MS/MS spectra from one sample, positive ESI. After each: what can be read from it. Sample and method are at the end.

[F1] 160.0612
86.0590 = 58 C4H8NO+ loss of C2H2O3; 88.0406 = 109 C3H6NO2+ loss of C3H4O2; 102.0549 = 95 C4H8NO2+ loss of C2H2O2; 114.0568 = 224 C5H8NO2+ loss of CH2O2; 132.0659 = 885 C5H10NO3+ loss of CO; 133.0737 = 40; 160.0615 = 999 C6H10NO4+ (precursor)
Call: Ion formula C6H10NO4+; adduct and structure open. May be an in-source fragment. Confidence 0.96. RT = 0.4 min

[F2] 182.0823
119.0511 = 86 C8H7O+ loss of CH5NO2; 123.0430 = 268 C7H7O2+ loss of C2H5NO; 136.0761 = 999 C8H10NO+ loss of CH2O2; 137.0787 = 133; 147.0431 = 156 C9H7O2+ loss of H2O + NH3; 165.0548 = 730 C9H9O3+ loss of NH3; 166.0573 = 101; 182.0816 = 554 C9H12NO3+ (precursor)
Call: Putatively Tyrosine (C9H11NO3, [M+H]+): NC(Cc1ccc(O)cc1)C(=O)O. (Carboxylic acids and derivatives). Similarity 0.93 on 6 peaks. RT = 0.4 min

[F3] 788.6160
184.0734 = 999 C5H15NO4P+; 185.0755 = 70; 390.7340 = 44; 473.1399 = 49; 596.6003 = 51 C38H78NO3+; 631.1926 = 42; 684.6961 = 44; 785.6512 = 115; 786.6435 = 76; 788.6182 = 347 C44H87NO8P+ (precursor)
Call: [M+H]+ of PC 36:1, C44H86NO8P (rule-based lipid annotation). Only the total of carbons and double bonds is known. RT = 4.7 min

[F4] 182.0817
90.9810 = 54; 119.0486 = 216 C8H7O+ loss of CH5NO2; 123.0439 = 139 C7H7O2+ loss of C2H5NO; 136.0764 = 999 C8H10NO+ loss of CH2O2; 137.0606 = 62; 137.0770 = 168; 147.0459 = 262 C9H7O2+ loss of H2O + NH3; 165.0552 = 956 C9H9O3+ loss of NH3; 166.0586 = 100; 182.0794 = 606 C9H12NO3+ (precursor)
Call: [M+H]+, C9H11NO3, NC(Cc1ccc(O)cc1)C(=O)O, Tyrosine [level 2] No standard was run, so an isomer is possible. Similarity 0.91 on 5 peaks. RT = 0.4 min

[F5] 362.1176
149.0724 = 69; 150.0916 = 131 C9H12NO+ from *Cc1ncc(C)c(OC)c1C; 151.0956 = 37; 166.0875 = 56 C9H12NO2+; 168.1031 = 189 C9H14NO2+; 195.0225 = 80; 214.0524 = 184; 298.1548 = 100 C17H20N3O2+ loss of O2S; 298.8799 = 46; 362.1172 = 999 C17H20N3O4S+ (precursor)
Call: Best structure, with high confidence: Omeprazole sulfone, COc1ccc2nc(S(=O)(=O)Cc3ncc(C)c(OC)c3C)[nH]c2c1 (C17H19N3O4S, [M+H]+). Confidence 0.90. RT = 3.1 min.
Chance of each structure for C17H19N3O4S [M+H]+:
- Omeprazole sulfone, COc1ccc2nc(S(=O)(=O)Cc3ncc(C)c(OC)c3C)[nH]c2c1 0.90
- other 0.10

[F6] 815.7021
184.0731 = 999 C5H15NO4P+; 284.7950 = 42; 305.7848 = 45; 627.6293 = 60; 773.9980 = 59; 811.6150 = 73; 811.6545 = 96; 812.6769 = 108; 813.6819 = 102; 815.6990 = 404 C47H96N2O6P+ (precursor)
Call: SM 42:1;O2, C47H95N2O6P, [M+H]+; sphingomyelin by its class-specific fragments. RT = 4.9 min

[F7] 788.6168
184.0735 = 999 C5H15NO4P+; 785.6615 = 68; 786.6551 = 70; 788.6157 = 421 C44H87NO8P+ (precursor)
Call: Fragments are those of a phosphatidylcholine. Mass fits PC 36:1, C44H86NO8P, as [M+H]+. Only the total of carbons and double bonds is known. RT = 5.2 min

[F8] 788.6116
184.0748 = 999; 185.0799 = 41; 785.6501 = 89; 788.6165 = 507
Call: Likely formula C44H86NO8P ([M+H]+, ion C44H87NO8P+). Class: Glycerophospholipids. Confidence 0.96. RT = 5.0 min

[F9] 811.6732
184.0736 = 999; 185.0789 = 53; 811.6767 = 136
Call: sphingomyelin; SM 42:3;O2; C47H91N2O6P; [M+H]+. Sum composition; the individual chains are not resolved. RT = 5.2 min

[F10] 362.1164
149.0722 = 208 C8H9N2O+ from *c1nc2ccc(OC)cc2[nH]1; 150.0920 = 309 C9H12NO+ from *Cc1ncc(C)c(OC)c1C; 166.0862 = 34 C9H12NO2+; 168.0998 = 238; 169.1013 = 39; 195.0206 = 188; 214.0510 = 123; 298.1518 = 278 C17H20N3O2+ loss of O2S; 299.1607 = 60; 362.1186 = 999 C17H20N3O4S+ (precursor)
Call: Best structure, with high confidence: Omeprazole sulfone, COc1ccc2nc(S(=O)(=O)Cc3ncc(C)c(OC)c3C)[nH]c2c1 (C17H19N3O4S, [M+H]+). Class: Benzimidazoles. Confidence 0.93. RT = 3.0 min.
Chance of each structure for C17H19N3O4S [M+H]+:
- Omeprazole sulfone, COc1ccc2nc(S(=O)(=O)Cc3ncc(C)c(OC)c3C)[nH]c2c1 0.93
- other 0.07

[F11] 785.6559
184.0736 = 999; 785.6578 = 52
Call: SM 40:2;O2, C45H89N2O6P, [M+H]+; sphingomyelin by its class-specific fragments. Sum composition; the individual chains are not resolved. RT = 5.2 min

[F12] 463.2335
131.0358 = 118 C5H7O4+; 141.0180 = 192 C6H5O4+; 159.0328 = 100; 191.1073 = 496 C12H15O2+; 205.1220 = 589 C13H17O2+; 206.1236 = 147; 217.1207 = 217 C14H17O2+; 287.2010 = 999 C19H27O2+; 288.2069 = 284; 463.2360 = 437 C25H35O8+ (precursor)
Call: Ion formula C25H35O8+; adduct and structure open. Confidence 0.97. RT = 3.8 min

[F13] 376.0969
149.0715 = 999 C8H9N2O+; 163.0622 = 200; 164.0724 = 101; 181.0730 = 250; 182.0670 = 127; 198.0723 = 98; 228.0332 = 520 C9H10NO4S+; 298.9436 = 111; 330.0634 = 89; 374.1805 = 92
Call: Level 3: C17H17N3O5S | [M+H]+ | COc1ccc2[nH]c(S(=O)Cc3ncc(C(=O)O)c(OC)c3C)nc2c1 or isomer. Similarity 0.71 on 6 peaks. RT = 2.6 min

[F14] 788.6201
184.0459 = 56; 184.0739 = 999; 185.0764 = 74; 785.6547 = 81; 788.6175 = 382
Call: Lipid: PC 36:1 (C44H86NO8P, [M+H]+). Only the total of carbons and double bonds is known. RT = 5.0 min

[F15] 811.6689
184.0728 = 999 C5H15NO4P+; 185.0787 = 112; 811.6659 = 190 C47H92N2O6P+ (precursor)
Call: Lipid: SM 42:3;O2 (C47H91N2O6P, [M+H]+). Sum composition; the individual chains are not resolved. RT = 5.3 min

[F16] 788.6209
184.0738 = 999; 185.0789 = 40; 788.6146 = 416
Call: phosphatidylcholine; PC 36:1; C44H86NO8P; [M+H]+. RT = 5.4 min

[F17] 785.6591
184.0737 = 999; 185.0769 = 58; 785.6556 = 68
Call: Lipid SM 40:2;O2 (C45H89N2O6P, [M+H]+); chains and positions are not fixed. Confidence 0.92. RT = 5.3 min

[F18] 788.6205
184.0731 = 999 C5H15NO4P+; 785.6558 = 51; 786.6302 = 51; 788.6151 = 478 C44H87NO8P+ (precursor)
Call: Fragments are those of a phosphatidylcholine. Mass fits PC 36:1, C44H86NO8P, as [M+H]+. Only the total of carbons and double bonds is known. RT = 5.0 min

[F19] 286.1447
115.0556 = 35 C9H7+; 135.0438 = 64 C8H7O2+; 143.0500 = 21 C10H7O+; 173.0599 = 25 C11H9O2+; 201.0549 = 488 C12H9O3+ loss of C5H11N; 202.0589 = 67; 286.1439 = 999 C17H20NO3+ (precursor)
Call: Tentative: Piperine (C17H19NO3, [M+H]+), O=C(C=CC=Cc1ccc2c(c1)OCO2)N1CCCCC1, or a close isomer. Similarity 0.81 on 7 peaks. RT = 3.9 min

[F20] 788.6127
184.0729 = 999 C5H15NO4P+; 185.0805 = 44 C9H13O4+; 785.6492 = 88; 786.6477 = 64; 788.6159 = 394 C44H87NO8P+ (precursor)
Call: PC 36:1, C44H86NO8P, [M+H]+; phosphatidylcholine by its class-specific fragments. RT = 5.0 min

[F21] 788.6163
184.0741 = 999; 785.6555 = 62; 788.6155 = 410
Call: phosphatidylcholine; PC 36:1; C44H86NO8P; [M+H]+. Sum composition; the individual chains are not resolved. RT = 5.2 min

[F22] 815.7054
155.0337 = 60; 184.0374 = 57; 184.0728 = 999 C5H15NO4P+; 185.0707 = 157; 628.5287 = 68; 696.6792 = 62; 762.4059 = 68; 779.0092 = 60; 812.6360 = 79; 815.6975 = 162 C47H96N2O6P+ (precursor)
Call: sphingomyelin; SM 42:1;O2; C47H95N2O6P; [M+H]+. Only the total of carbons and double bonds is known. RT = 4.8 min

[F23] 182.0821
119.0483 = 101 C8H7O+ loss of CH5NO2; 123.0458 = 235 C7H7O2+ loss of C2H5NO; 136.0750 = 596 C8H10NO+ loss of CH2O2; 147.0434 = 222 C9H7O2+ loss of H2O + NH3; 165.0555 = 999 C9H9O3+ loss of NH3; 182.0807 = 153 C9H12NO3+ (precursor)
Call: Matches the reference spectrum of Tyrosine. Formula C9H11NO3, ion [M+H]+, structure NC(Cc1ccc(O)cc1)C(=O)O. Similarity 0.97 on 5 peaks. RT = 0.4 min

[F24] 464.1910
80.9444 = 96; 203.0713 = 276 C12H11O3+; 252.9224 = 109; 270.1123 = 93 C16H16NO3+; 288.1577 = 999 C17H22NO3+; 289.1657 = 623 C14H25O6+; 322.9651 = 87; 340.8698 = 109; 378.0357 = 148; 415.9507 = 96
Call: Likely formula C23H29NO9 ([M+H]+, ion C23H30NO9+). Confidence 0.91. RT = 3.0 min.
Chance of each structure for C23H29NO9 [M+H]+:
- COc1cc(C=CC=CC(=O)N2CCCCC2)ccc1OC1OC(C(=O)O)C(O)C(O)C1O (in silico) 0.20
- other 0.80

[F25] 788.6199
184.0734 = 999 C5H15NO4P+; 185.0754 = 77; 786.6558 = 50; 788.6171 = 451 C44H87NO8P+ (precursor)
Call: Lipid: PC 36:1 (C44H86NO8P, [M+H]+). Sum composition; the individual chains are not resolved. RT = 5.1 min

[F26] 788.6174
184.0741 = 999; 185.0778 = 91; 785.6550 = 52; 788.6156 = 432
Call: PC 36:1, C44H86NO8P, [M+H]+; phosphatidylcholine by its class-specific fragments. RT = 5.1 min

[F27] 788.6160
182.0154 = 108; 184.0721 = 999 C5H15NO4P+; 186.0757 = 118; 329.2063 = 127; 655.6676 = 102 C42H87O4+; 701.0514 = 216; 739.9371 = 92; 745.5955 = 102; 786.6600 = 150; 788.6057 = 299
Call: Lipid: PC 36:1 (C44H86NO8P, [M+H]+). Only the total of carbons and double bonds is known. RT = 4.5 min

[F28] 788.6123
127.0938 = 59; 184.0733 = 999 C5H15NO4P+; 185.0752 = 118; 461.4566 = 72; 697.8417 = 59; 741.5495 = 65; 746.8843 = 70; 785.6573 = 74; 786.6010 = 70; 788.6128 = 457 C44H87NO8P+ (precursor)
Call: phosphatidylcholine; PC 36:1; C44H86NO8P; [M+H]+. RT = 4.6 min

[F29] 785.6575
184.0735 = 999 C5H15NO4P+; 185.0769 = 48; 785.6588 = 52 C45H90N2O6P+ (precursor)
Call: sphingomyelin; SM 40:2;O2; C45H89N2O6P; [M+H]+. Only the total of carbons and double bonds is known. RT = 5.2 min

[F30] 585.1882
132.0667 = 46 C5H10NO3+; 160.0604 = 181 C6H10NO4+; 293.0993 = 999; 294.1039 = 113
Call: Ion formula C20H33N4O16+; adduct and structure open. Class: Carboxylic acids and derivatives. Confidence 0.98. RT = 0.4 min

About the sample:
Organism: Homo sapiens
Acquired on: maXis
Preparation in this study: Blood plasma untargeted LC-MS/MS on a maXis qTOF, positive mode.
Run details: clinical group: before antibiotics; time: 300 min after dosing; material: blood plasma; treatment: probe drugs (omeprazole, dextromethorphan, caffeine, midazolam); method: LC-MS/MS positive mode maXis
Title: INN - Drug Metabolism Blood
